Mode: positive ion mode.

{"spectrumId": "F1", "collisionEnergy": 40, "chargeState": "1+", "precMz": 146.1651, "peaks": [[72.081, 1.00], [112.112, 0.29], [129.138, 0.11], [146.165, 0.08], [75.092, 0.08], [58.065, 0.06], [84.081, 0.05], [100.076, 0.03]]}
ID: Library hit: spermidine; C7H19N3; [M+H]+; NCCCNCCCCN. Compound class: Organonitrogen compounds. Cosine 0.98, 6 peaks. Retention 15.9 min.
Annotated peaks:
  m/z 58.065 C3H8N+ (C4H12N2 lost)
  m/z 72.081 C4H10N+ from *CCCCN
  m/z 75.092 C3H11N2+ (C4H9N lost)
  m/z 129.138 C7H17N2+ (NH3 lost)
  m/z 146.165 C7H20N3+ (precursor)

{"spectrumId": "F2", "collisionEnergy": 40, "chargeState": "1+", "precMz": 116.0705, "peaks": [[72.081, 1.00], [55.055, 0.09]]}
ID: Ion formula C5H10NO2+; adduct and structure open. Confidence 1.00. Retention 15.9 min.
Annotated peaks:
  m/z 55.055 C4H7+ (CH3NO2 lost)
  m/z 72.081 C4H10N+ (CO2 lost)

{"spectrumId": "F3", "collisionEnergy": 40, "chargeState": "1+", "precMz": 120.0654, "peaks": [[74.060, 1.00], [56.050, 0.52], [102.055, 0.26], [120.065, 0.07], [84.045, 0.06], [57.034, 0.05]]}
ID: Likely formula C4H9NO3 ([M+H]+, ion C4H10NO3+). Class: Carboxylic acids and derivatives. Confidence 1.00. Retention 15.9 min.
Chance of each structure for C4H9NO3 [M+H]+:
  threonine, CC(O)C(N)C(=O)O: 0.16
  not listed: 0.84
Annotated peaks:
  m/z 56.050 C3H6N+ (CH2O2 + H2O lost)
  m/z 57.034 C3H5O+ (CH5NO2 lost)
  m/z 74.060 C3H8NO+ (CH2O2 lost)
  m/z 84.045 C4H6NO+ (2 H2O lost)
  m/z 102.055 C4H8NO2+ (H2O lost)
  m/z 120.065 C4H10NO3+ (precursor)

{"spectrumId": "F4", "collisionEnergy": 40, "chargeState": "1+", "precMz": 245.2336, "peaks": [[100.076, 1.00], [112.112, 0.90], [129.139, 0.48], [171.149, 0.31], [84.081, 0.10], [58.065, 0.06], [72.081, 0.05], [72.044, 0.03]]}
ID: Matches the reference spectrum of N1-acetylspermine. Formula C12H28N4O, ion [M+H]+, structure C(CCN)NCCCCNCCCNC(C)=O. (Organic acids and derivatives > Carboxylic acids and derivatives). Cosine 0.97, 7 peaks. Retention 15.9 min.
Annotated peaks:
  m/z 58.065 C3H8N+
  m/z 72.044 C3H6NO+
  m/z 84.081 C5H10N+
  m/z 100.076 C5H10NO+ from *CCCNC(C)=O
  m/z 112.112 C7H14N+
  m/z 129.139 C7H17N2+ from *CCCCNCCCN
  m/z 171.149 C9H19N2O+ from *CCCCNCCCNC(C)=O

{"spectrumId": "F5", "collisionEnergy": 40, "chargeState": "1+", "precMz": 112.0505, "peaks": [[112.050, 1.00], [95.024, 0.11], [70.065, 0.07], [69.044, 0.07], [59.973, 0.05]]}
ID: Likely formula C4H5N3O ([M+H]+, ion C4H6N3O+). Confidence 0.96. Retention 16.0 min.
Chance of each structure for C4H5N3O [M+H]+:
  Cytosine, N=c1ccnc(O)[nH]1: 0.39
  Imexon, NC1=NC(=O)N2CC12: 0.05
  not listed: 0.56
Annotated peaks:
  m/z 69.044 C3H5N2+ (HNCO lost)
  m/z 95.024 C4H3N2O+ (NH3 lost)
  m/z 112.050 C4H6N3O+ (precursor)

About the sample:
Organism: Homo sapiens
MS platform: Thermo Q Exactive Plus Orbitrap
Study design: Metabolomics of myeloid cells isolated from glioblastoma patients, comparing tumor-infiltrating cells with peripheral blood cells. The study examines the creatine pathway in tumor-associated myeloid cells.
Sample metadata: clinical group: glioblastoma; material: tumor-infiltrating myeloid cells; treatment: Tumor; chromatography: HILIC; Water''s Xbridge amide (100 x 3mm, 3.5 um)
Project: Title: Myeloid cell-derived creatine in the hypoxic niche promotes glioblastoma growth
